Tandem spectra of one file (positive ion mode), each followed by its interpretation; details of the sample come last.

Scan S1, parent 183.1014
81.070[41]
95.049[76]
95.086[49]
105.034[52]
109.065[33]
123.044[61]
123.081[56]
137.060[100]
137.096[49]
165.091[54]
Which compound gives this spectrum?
Composition C10H15O3+; not identified further. Estimated probability 1.00. Elutes at 0.1 min.
Annotated peaks: 81.070: C6H9+; 95.049: C6H7O+ loss of C4H8O2; 95.086: C7H11+ loss of C3H4O3; 105.034: C7H5O+ loss of C3H10O2; 109.065: C7H9O+ loss of C3H6O2; 123.044: C7H7O2+ loss of C3H8O; 123.081: C8H11O+ loss of C2H4O2; 137.060: C8H9O2+ loss of C2H6O; 137.096: C9H13O+ loss of CH2O2; 165.091: C10H13O2+ loss of H2O

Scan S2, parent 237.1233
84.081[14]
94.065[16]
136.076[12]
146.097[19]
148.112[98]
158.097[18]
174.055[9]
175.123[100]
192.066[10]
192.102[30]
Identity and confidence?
Composition C12H17N2O3+; not identified further. Estimated probability 1.00. Elutes at 0.7 min.
Annotated peaks: 84.081: C5H10N+; 94.065: C6H8N+; 136.076: C8H10NO+; 146.097: C10H12N+ loss of C2H5NO3; 148.112: C10H14N+ loss of C2H3NO3; 158.097: C11H12N+ loss of CH5NO3; 174.055: C10H8NO2+ loss of C2H9NO; 175.123: C11H15N2+ loss of CH2O3; 192.066: C10H10NO3+ loss of C2H7N; 192.102: C11H14NO2+ loss of CH3NO
Candidates for C12H18N2O4 [M+H-H2O]+, with the chance of each: pyrraline, NC(CCCCn1c(C=O)ccc1CO)C(=O)O, p=25%; none of these, p=75%

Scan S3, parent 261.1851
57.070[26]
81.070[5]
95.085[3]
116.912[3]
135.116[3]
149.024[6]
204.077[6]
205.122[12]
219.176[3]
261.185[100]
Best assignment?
Composition C17H25O2+; not identified further. Estimated probability 0.99. Elutes at 0.3 min.
Annotated peaks: 57.070: C4H9+; 81.070: C6H9+; 95.085: C7H11+; 135.116: C10H15+; 205.122: C13H17O2+ loss of C4H8; 219.176: C15H23O+ loss of C2H2O; 261.185: precursor
Candidates for C17H24O2 [M+H]+, with the chance of each: 1-(3,5-ditert-butyl-4-hydroxyphenyl)prop-2-en-1-one, C=CC(=O)c1cc(C(C)(C)C)c(O)c(C(C)(C)C)c1, p=8%; 6,8-ditert-butyl-3,4-dihydrochromen-2-one, CC(C)(C)c1cc2c(c(C(C)(C)C)c1)OC(=O)CC2, p=3%; CC(=O)c1cc(C(C)(C)C)c(C=O)c(C(C)(C)C)c1 (in silico), p=3%; none of these, p=86%

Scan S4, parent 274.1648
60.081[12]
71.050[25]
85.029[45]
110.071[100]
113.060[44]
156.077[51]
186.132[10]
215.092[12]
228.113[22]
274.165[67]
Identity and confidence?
Level 3: CAR 6:1;O | C13H23NO5 | [M+H]+. Elutes at 0.7 min.
Annotated peaks: 60.081: C3H10N+; 71.050: C4H7O+; 85.029: C4H5O2+; 113.060: C6H9O2+; 215.092: C10H15O5+ loss of C3H9N; 274.165: precursor

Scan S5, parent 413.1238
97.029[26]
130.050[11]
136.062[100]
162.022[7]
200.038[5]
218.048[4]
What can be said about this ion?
C15H21N6O6S+; most likely C15H20N6O6S as [M+H]+. No structure assigned. Class: 5'-deoxyribonucleosides. Estimated probability 0.99. Elutes at 0.6 min.
Annotated peaks: 97.029: C5H5O2+; 130.050: C5H8NO3+; 136.062: C5H6N5+; 162.022: C5H8NO3S+; 200.038: C8H10NO3S+; 218.048: C8H12NO4S+
Candidates for C15H20N6O6S [M+H]+, with the chance of each: CC(=O)NC(CSCC1OC(n2cnc3c(N)ncnc32)C(O)C1O)C(=O)O (in silico), p=22%; none of these, p=78%

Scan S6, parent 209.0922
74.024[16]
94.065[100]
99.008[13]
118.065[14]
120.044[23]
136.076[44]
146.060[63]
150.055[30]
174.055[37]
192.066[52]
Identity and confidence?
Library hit: Kynurenine; C10H12N2O3; [M+H]+; Nc1ccccc1C(=O)CC(N)C(=O)O. Elutes at 0.6 min.
Annotated peaks: 74.024: C2H4NO2+; 94.065: C6H8N+; 99.008: C4H3O3+; 118.065: C8H8N+ loss of C2H5NO3; 120.044: C7H6NO+ loss of C3H7NO2; 136.076: C8H10NO+ loss of C2H3NO2; 146.060: C9H8NO+ loss of CH5NO2; 150.055: C8H8NO2+ loss of C2H5NO; 174.055: C10H8NO2+ loss of H2O + NH3; 192.066: C10H10NO3+ loss of NH3

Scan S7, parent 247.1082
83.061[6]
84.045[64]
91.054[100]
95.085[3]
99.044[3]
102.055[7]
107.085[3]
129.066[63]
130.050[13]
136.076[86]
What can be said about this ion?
[M+H]+ of Antineoplaston A10 (C13H14N2O3); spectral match. O=C1CCC(NC(=O)Cc2ccccc2)C(=O)N1. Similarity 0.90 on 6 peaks. Elutes at 0.3 min.
Annotated peaks: 83.061: C4H7N2+; 84.045: C4H6NO+; 91.054: C7H7+ benzyl/tropylium; 129.066: C5H9N2O2+; 136.076: C8H10NO+

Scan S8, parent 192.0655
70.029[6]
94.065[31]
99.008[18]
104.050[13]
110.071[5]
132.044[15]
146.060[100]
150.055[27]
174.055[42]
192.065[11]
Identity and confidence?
Composition C10H10NO3+; not identified further. Estimated probability 1.00. Elutes at 0.6 min.
Annotated peaks: 70.029: C3H4NO+; 94.065: C6H8N+ loss of C4H2O3; 99.008: C4H3O3+ loss of C6H7N; 104.050: C7H6N+ loss of C3H4O3; 132.044: C8H6NO+ loss of C2H4O2; 146.060: C9H8NO+ loss of CH2O2; 150.055: C8H8NO2+ loss of C2H2O; 174.055: C10H8NO2+ loss of H2O; 192.065: precursor

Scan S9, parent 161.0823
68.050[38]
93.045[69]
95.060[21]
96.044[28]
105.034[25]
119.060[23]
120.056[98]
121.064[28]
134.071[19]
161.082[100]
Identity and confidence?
Composition C8H9N4+; not identified further. Estimated probability 1.00. Elutes at 0.2 min.
Annotated peaks: 68.050: C4H6N+ loss of C4H3N3; 93.045: C5H5N2+ loss of C3H4N2; 95.060: C5H7N2+ loss of C3H2N2; 119.060: C7H7N2+ loss of CH2N2; 120.056: C6H6N3+ loss of C2H3N; 121.064: C6H7N3+•; 134.071: C7H8N3+ loss of HCN; 161.082: precursor

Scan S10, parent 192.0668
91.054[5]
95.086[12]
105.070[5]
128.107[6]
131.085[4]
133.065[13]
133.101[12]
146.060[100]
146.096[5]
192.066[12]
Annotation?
C10H10NO3+; most likely C10H9NO3 as [M+H]+. No structure assigned. Estimated probability 0.93. Elutes at 0.2 min.
Annotated peaks: 91.054: C7H7+; 105.070: C8H9+ loss of C2HNO3; 133.065: C9H9O+ loss of CHNO2; 146.060: C9H8NO+ loss of CH2O2; 192.066: precursor
Candidates for C10H9NO3 [M+H]+, with the chance of each: 5-hydroxyindole-3-acetic acid, O=C(O)Cc1c[nH]c2ccc(O)cc12, p=11%; (2-oxo-2,3-dihydro-1H-indol-3-yl)acetic acid, O=C(O)CC1C(O)=Nc2ccccc21, p=4%; none of these, p=85%

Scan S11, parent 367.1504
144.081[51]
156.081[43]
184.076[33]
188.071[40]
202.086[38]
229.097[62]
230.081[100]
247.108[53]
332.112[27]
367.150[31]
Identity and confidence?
Best formula C17H22N2O7 as [M+H]+; not identified further. Elutes at 0.6 min.
Annotated peaks: 144.081: C10H10N+; 156.081: C11H10N+; 184.076: C12H10NO+; 188.071: C11H10NO2+; 202.086: C12H12NO2+; 229.097: C13H13N2O2+; 230.081: C13H12NO3+; 247.108: C13H15N2O3+; 332.112: C17H18NO6+ loss of H2O + NH3; 367.150: precursor

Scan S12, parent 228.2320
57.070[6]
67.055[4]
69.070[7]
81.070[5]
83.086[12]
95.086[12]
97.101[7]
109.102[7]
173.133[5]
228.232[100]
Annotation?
Composition C14H30NO+; not identified further. Estimated probability 1.00. Elutes at 0.4 min.
Annotated peaks: 57.070: C4H9+; 67.055: C5H7+; 69.070: C5H9+; 81.070: C6H9+; 83.086: C6H11+; 95.086: C7H11+; 97.101: C7H13+; 109.102: C8H13+; 228.232: precursor

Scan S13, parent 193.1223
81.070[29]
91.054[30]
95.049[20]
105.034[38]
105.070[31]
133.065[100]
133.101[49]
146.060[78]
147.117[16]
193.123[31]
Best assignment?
Composition C12H17O2+; not identified further. Estimated probability 1.00. Elutes at 0.5 min.
Annotated peaks: 81.070: C6H9+; 91.054: C7H7+; 95.049: C6H7O+ loss of C6H10O; 105.034: C7H5O+ loss of C5H12O; 105.070: C8H9+ loss of C4H8O2; 133.065: C9H9O+ loss of C3H8O; 133.101: C10H13+ loss of C2H4O2; 147.117: C11H15+ loss of CH2O2; 193.123: precursor
Candidates, with the chance of each: Jasmonic acid, CCC=CCC1C(=O)CCC1CC(=O)O as [M+H-H2O]+, p=27%; CC1(C)C2CC=C(C=CC(=O)O)C1C2 as [M+H]+, p=8%; none of these, p=65%

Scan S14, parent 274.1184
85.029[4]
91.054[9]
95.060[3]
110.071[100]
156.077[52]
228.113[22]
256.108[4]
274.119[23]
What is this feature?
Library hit: c1(CC(=O)NC(Cc2cnc[nH]2)C(=O)O)ccccc1; C14H15N3O3; [M+H]+. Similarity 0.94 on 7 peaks. Elutes at 0.7 min.
Annotated peaks: 91.054: C7H7+ benzyl/tropylium; 95.060: C5H7N2+; 110.071: C5H8N3+ histidine immonium; 156.077: C6H10N3O2+; 228.113: C13H14N3O+ loss of CH2O2; 256.108: C14H14N3O2+ loss of H2O; 274.119: precursor

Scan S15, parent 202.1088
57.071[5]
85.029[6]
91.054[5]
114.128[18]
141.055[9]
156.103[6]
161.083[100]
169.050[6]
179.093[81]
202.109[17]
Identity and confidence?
Composition C10H12N5+; not identified further. Estimated probability 0.99. Elutes at 0.3 min.
Annotated peaks: 57.071: C4H9+; 91.054: C7H7+; 161.083: C8H9N4+ loss of C2H3N; 202.109: precursor

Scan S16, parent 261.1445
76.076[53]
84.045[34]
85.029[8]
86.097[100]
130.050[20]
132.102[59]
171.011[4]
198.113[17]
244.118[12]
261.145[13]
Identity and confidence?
[M+H]+ of C11H20N2O5. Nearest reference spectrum gamma-Glutamylleucine, CC(C)CC(NC(=O)CCC(N)C(=O)O)C(=O)O; the fit is partial, so an isomer is as likely. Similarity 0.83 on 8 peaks. Elutes at 0.7 min.
Annotated peaks: 84.045: C4H6NO+; 86.097: C5H12N+; 130.050: C5H8NO3+; 132.102: C6H14NO2+; 198.113: C10H16NO3+ loss of CH5NO2; 244.118: C11H18NO5+ loss of NH3; 261.145: precursor

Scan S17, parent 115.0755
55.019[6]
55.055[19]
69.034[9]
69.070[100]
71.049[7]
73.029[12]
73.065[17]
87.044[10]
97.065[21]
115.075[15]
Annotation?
Level 3: related to the [M+H]+ ion of Mevalolactone, CC1(O)CCOC(=O)C1, with -O (-15.9949 Da). (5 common, 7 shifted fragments) Formula C6H10O2, [M+H]+. Most simply one oxygen fewer (a deoxy form), position undetermined. The link is tentative. Elutes at 0.3 min.
Annotated peaks: 55.055: C4H7+ loss of C2H4O2; 69.034: C4H5O+ loss of C2H6O; 69.070: C5H9+ loss of CH2O2; 71.049: C4H7O+ loss of C2H4O; 73.065: C4H9O+ loss of C2H2O; 87.044: C4H7O2+ loss of C2H4; 97.065: C6H9O+ loss of H2O; 115.075: precursor

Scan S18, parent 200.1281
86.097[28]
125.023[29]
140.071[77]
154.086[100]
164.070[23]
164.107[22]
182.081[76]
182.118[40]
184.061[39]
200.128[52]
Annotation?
Composition C10H18NO3+; not identified further. Estimated probability 0.99. Elutes at 0.7 min.
Annotated peaks: 86.097: C5H12N+; 140.071: C7H10NO2+ loss of C3H8O; 154.086: C8H12NO2+ loss of C2H6O; 164.107: C10H14NO+ loss of 2 H2O; 182.118: C10H16NO2+ loss of H2O; 200.128: precursor

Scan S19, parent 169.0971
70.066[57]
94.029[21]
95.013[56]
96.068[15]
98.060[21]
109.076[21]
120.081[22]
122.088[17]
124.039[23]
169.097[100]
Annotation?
C8H13N2O2+; most likely C8H12N2O2 as [M+H]+. No structure assigned. Estimated probability 0.89. Elutes at 0.5 min.
Annotated peaks: 70.066: C4H8N+ loss of C4H5NO2; 94.029: C5H4NO+ loss of C3H9NO; 95.013: C5H3O2+ loss of C3H10N2; 98.060: C5H8NO+ loss of C3H5NO; 109.076: C6H9N2+ loss of C2H4O2; 124.039: C6H6NO2+ loss of C2H7N; 169.097: precursor
Candidates for C8H12N2O2 [M+H]+, with the chance of each: N-(3-aminopropyl)furan-2-carboxamide, NCCCNC(=O)c1ccco1, p=44%; Cyclo(-Ala-Pro), CC1N=C(O)C2CCCN2C1=O, p=15%; none of these, p=41%

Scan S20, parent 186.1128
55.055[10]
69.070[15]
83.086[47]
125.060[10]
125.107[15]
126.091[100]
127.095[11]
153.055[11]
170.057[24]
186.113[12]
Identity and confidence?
Composition C9H16NO3+; not identified further. Estimated probability 0.99. Elutes at 0.2 min.
Annotated peaks: 55.055: C4H7+; 69.070: C5H9+; 83.086: C6H11+; 125.060: C7H9O2+ loss of C2H7NO; 126.091: C7H12NO+ loss of C2H4O2; 186.113: precursor

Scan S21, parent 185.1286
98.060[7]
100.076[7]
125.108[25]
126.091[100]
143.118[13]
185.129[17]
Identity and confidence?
Composition C9H17N2O2+; not identified further. Estimated probability 1.00. Elutes at 0.6 min.
Annotated peaks: 98.060: C5H8NO+ loss of C4H9NO; 100.076: C5H10NO+ loss of C4H7NO; 125.108: C7H13N2+ loss of C2H4O2; 126.091: C7H12NO+ loss of C2H5NO; 143.118: C7H15N2O+ loss of C2H2O; 185.129: precursor

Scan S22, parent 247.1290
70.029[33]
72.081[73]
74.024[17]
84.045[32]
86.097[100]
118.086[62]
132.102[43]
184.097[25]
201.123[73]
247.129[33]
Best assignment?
C10H19N2O5+; most likely C10H18N2O5 as [M+H]+. No structure assigned. Estimated probability 0.89. Elutes at 0.6 min.
Annotated peaks: 70.029: C3H4NO+; 72.081: C4H10N+; 74.024: C2H4NO2+; 84.045: C4H6NO+; 86.097: C5H12N+; 118.086: C5H12NO2+; 132.102: C6H14NO2+; 184.097: C9H14NO3+ loss of CH5NO2; 201.123: C9H17N2O3+ loss of CH2O2; 247.129: precursor
Candidates for C10H18N2O5 [M+H]+, with the chance of each: beta-Aspartylleucine, CC(C)CC(NC(=O)CC(N)C(=O)O)C(=O)O, p=43%; Asp-Ile, CCC(C)C(NC(=O)C(N)CC(=O)O)C(=O)O, p=3%; none of these, p=54%

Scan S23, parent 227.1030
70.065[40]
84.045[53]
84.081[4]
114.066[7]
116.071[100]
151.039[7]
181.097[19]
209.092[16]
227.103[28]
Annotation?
PyroGlu-Pro, C10H14N2O4, [M+H]+, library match (level 2). SMILES O=C1CCC(C(=O)N2CCCC2C(=O)O)N1. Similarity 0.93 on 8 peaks. Elutes at 0.6 min.
Annotated peaks: 70.065: C4H8N+ pyrrolinium (proline/pyrrolidine immonium); 84.045: C4H6NO+; 84.081: C5H10N+; 116.071: C5H10NO2+; 181.097: C9H13N2O2+ loss of CH2O2; 209.092: C10H13N2O3+ loss of H2O; 227.103: precursor

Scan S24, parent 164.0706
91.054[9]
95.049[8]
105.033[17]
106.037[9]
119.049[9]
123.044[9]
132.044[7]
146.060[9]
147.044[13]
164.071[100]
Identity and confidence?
Composition C9H10NO2+; not identified further. Estimated probability 1.00. Elutes at 0.4 min.
Annotated peaks: 91.054: C7H7+ loss of C2H3NO2; 95.049: C6H7O+ loss of C3H3NO; 105.033: C7H5O+ loss of C2H5NO; 119.049: C8H7O+ loss of CH3NO; 123.044: C7H7O2+ loss of C2H3N; 132.044: C8H6NO+ loss of CH4O; 146.060: C9H8NO+ loss of H2O; 147.044: C9H7O2+ loss of NH3; 164.071: precursor

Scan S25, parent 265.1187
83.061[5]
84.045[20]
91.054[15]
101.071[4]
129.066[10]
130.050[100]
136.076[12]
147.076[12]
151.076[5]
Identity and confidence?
C13H16N2O4, seen as [M+H]+. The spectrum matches Phenylacetylglutamine, NC(=O)CCC(NC(=O)Cc1ccccc1)C(=O)O (MSI level 2). Regioisomers cannot be ruled out by MS2. Elutes at 0.4 min.
Annotated peaks: 83.061: C4H7N2+; 84.045: C4H6NO+; 91.054: C7H7+ benzyl/tropylium; 101.071: C4H9N2O+; 129.066: C5H9N2O2+; 130.050: C5H8NO3+; 136.076: C8H10NO+; 147.076: C5H11N2O3+

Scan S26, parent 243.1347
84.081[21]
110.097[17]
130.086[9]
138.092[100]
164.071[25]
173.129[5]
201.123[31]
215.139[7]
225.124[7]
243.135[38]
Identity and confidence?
C11H19N2O4+; most likely C11H18N2O4 as [M+H]+. No structure assigned. Estimated probability 0.85. Elutes at 0.7 min.
Annotated peaks: 84.081: C5H10N+; 110.097: C7H12N+; 130.086: C6H12NO2+; 138.092: C8H12NO+; 164.071: C9H10NO2+ loss of C2H9NO2; 173.129: C8H17N2O2+ loss of C3H2O2; 201.123: C9H17N2O3+ loss of C2H2O; 215.139: C10H19N2O3+ loss of CO; 225.124: C11H17N2O3+ loss of H2O; 243.135: precursor

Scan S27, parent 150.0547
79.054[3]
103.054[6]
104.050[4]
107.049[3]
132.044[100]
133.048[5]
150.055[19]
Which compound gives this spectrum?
Composition C8H8NO2+; not identified further. Estimated probability 1.00. Elutes at 0.6 min.
Annotated peaks: 132.044: C8H6NO+ loss of H2O; 150.055: precursor

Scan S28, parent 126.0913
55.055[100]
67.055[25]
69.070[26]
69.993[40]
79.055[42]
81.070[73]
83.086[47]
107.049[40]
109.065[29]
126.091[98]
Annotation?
Composition C7H12NO+; not identified further. May be an in-source fragment. Estimated probability 1.00. Elutes at 0.3 min.
Annotated peaks: 55.055: C4H7+ loss of C3H5NO; 67.055: C5H7+ loss of C2H5NO; 69.070: C5H9+ loss of C2H3NO; 79.055: C6H7+ loss of CH5NO; 81.070: C6H9+ loss of CH3NO; 83.086: C6H11+ loss of HNCO; 109.065: C7H9O+ loss of NH3; 126.091: precursor

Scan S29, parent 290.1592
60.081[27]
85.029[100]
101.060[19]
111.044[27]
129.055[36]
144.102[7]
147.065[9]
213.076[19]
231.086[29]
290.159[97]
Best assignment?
CAR 6:1;O2, C13H23NO6, [M+H]+ (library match). Elutes at 0.6 min.
Annotated peaks: 60.081: C3H10N+; 85.029: C4H5O2+; 101.060: C5H9O2+; 111.044: C6H7O2+; 129.055: C6H9O3+; 144.102: C7H14NO2+; 213.076: C10H13O5+ loss of C3H11NO; 231.086: C10H15O6+ loss of C3H9N; 290.159: precursor

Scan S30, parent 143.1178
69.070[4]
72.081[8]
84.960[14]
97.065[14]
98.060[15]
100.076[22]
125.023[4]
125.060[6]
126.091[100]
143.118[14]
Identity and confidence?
Composition C7H15N2O+; not identified further. Estimated probability 1.00. Elutes at 0.7 min.
Annotated peaks: 72.081: C4H10N+ loss of C3H5NO; 97.065: C6H9O+ loss of CH6N2; 98.060: C5H8NO+ loss of C2H7N; 100.076: C5H10NO+ loss of C2H5N; 126.091: C7H12NO+ loss of NH3; 143.118: precursor

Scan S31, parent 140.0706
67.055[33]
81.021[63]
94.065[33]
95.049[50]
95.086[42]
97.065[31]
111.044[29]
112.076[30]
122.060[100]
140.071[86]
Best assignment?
Composition C7H10NO2+; not identified further. Estimated probability 0.98. Elutes at 0.3 min.
Annotated peaks: 67.055: C5H7+ loss of C2H3NO2; 81.021: C4H3NO+•; 94.065: C6H8N+ loss of CH2O2; 95.049: C6H7O+ loss of CH3NO; 97.065: C6H9O+ loss of HNCO; 111.044: C6H7O2+ loss of CH3N; 112.076: C6H10NO+ loss of CO; 122.060: C7H8NO+ loss of H2O; 140.071: precursor

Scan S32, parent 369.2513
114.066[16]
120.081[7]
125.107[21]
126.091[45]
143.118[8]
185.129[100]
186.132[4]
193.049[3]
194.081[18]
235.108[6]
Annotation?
Composition C18H33N4O4+; not identified further. Estimated probability 0.95. Elutes at 0.8 min.
Annotated peaks: 114.066: C4H8N3O+; 120.081: C8H10N+; 125.107: C7H13N2+; 126.091: C7H12NO+; 143.118: C7H15N2O+; 185.129: C9H17N2O2+; 194.081: C10H12NO3+

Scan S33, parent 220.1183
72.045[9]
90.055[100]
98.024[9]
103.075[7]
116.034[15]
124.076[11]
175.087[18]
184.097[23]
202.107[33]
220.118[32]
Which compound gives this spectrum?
pantothenic acid, C9H17NO5, [M+H]+, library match (level 2). SMILES CC(C)(CO)C(O)C(=O)NCCC(=O)O. Elutes at 0.6 min.
Annotated peaks: 72.045: C3H6NO+; 90.055: C3H8NO2+; 98.024: C4H4NO2+; 103.075: C5H11O2+; 116.034: C4H6NO3+; 124.076: C7H10NO+ loss of C2H8O4; 184.097: C9H14NO3+ loss of 2 H2O; 202.107: C9H16NO4+ loss of H2O; 220.118: precursor

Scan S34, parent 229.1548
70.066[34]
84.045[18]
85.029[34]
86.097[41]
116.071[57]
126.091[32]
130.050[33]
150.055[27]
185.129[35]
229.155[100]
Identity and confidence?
C11H21N2O3+; most likely C11H20N2O3 as [M+H]+. No structure assigned. Estimated probability 0.93. Elutes at 0.7 min.
Annotated peaks: 70.066: C4H8N+; 84.045: C4H6NO+; 85.029: C4H5O2+; 86.097: C5H12N+; 116.071: C5H10NO2+; 126.091: C7H12NO+; 130.050: C5H8NO3+ loss of C6H13N; 185.129: C9H17N2O2+ loss of C2H4O; 229.155: precursor

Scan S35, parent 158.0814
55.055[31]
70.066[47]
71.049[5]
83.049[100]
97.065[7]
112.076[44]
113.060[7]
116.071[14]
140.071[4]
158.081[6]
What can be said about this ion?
C7H12NO3+; most likely C7H11NO3 as [M+H]+. No structure assigned. Estimated probability 0.89. Elutes at 0.7 min.
Annotated peaks: 55.055: C4H7+; 70.066: C4H8N+ loss of C3H4O3; 71.049: C4H7O+ loss of C3H5NO2; 83.049: C5H7O+ loss of C2H5NO2; 97.065: C6H9O+ loss of CH3NO2; 112.076: C6H10NO+ loss of CH2O2; 113.060: C6H9O2+ loss of CH3NO; 116.071: C5H10NO2+ loss of C2H2O; 140.071: C7H10NO2+ loss of H2O; 158.081: precursor
Candidates for C7H11NO3 [M+H]+, with the chance of each: Tiglylglycine, CC=C(C)C(=O)NCC(=O)O, p=17%; CC(C)=CC(=O)NCC(=O)O, p=7%; none of these, p=76%

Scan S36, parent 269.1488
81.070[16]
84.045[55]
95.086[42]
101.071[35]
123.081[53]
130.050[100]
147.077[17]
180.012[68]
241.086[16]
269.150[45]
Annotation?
C13H21N2O4+; most likely C13H20N2O4 as [M+H]+. No structure assigned. Class: Carboxylic acids and derivatives. Estimated probability 0.96. Elutes at 0.7 min.
Annotated peaks: 81.070: C6H9+; 84.045: C4H6NO+; 95.086: C7H11+; 101.071: C4H9N2O+; 123.081: C8H11O+; 130.050: C5H8NO3+; 147.077: C5H11N2O3+; 269.150: precursor

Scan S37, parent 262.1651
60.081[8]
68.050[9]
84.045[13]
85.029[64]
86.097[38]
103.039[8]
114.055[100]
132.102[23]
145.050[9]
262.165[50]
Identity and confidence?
Lipid: CAR 5:0;O (C12H23NO5, [M+H]+). Elutes at 0.6 min.
Annotated peaks: 60.081: C3H10N+; 68.050: C4H6N+; 84.045: C4H6NO+; 85.029: C4H5O2+; 86.097: C5H12N+; 103.039: C4H7O3+; 114.055: C5H8NO2+; 132.102: C6H14NO2+; 145.050: C6H9O4+; 262.165: precursor

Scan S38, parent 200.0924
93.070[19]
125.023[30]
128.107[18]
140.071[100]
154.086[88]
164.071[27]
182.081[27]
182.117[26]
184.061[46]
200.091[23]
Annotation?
Composition C9H14NO4+; not identified further. Estimated probability 0.99. Elutes at 0.8 min.
Annotated peaks: 93.070: C7H9+; 125.023: C6H5O3+ loss of C3H9NO; 128.107: C7H14NO+ loss of C2O3; 140.071: C7H10NO2+ loss of C2H4O2; 154.086: C8H12NO2+ loss of CH2O2; 164.071: C9H10NO2+ loss of 2 H2O; 182.081: C9H12NO3+ loss of H2O; 184.061: C8H10NO4+ loss of CH4; 200.091: precursor

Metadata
Organism: Homo sapiens
Acquired on: Q Exactive
Preparation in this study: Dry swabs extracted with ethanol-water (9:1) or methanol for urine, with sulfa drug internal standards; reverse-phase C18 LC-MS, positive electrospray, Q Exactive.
This injection: extract: methanol; clinical group: healthy; material: urine; method: C18 positive ESI, Q Exactive
Title: Amerindians UrbanizationGradient
Keywords: feces, urine, skin, urban
Repository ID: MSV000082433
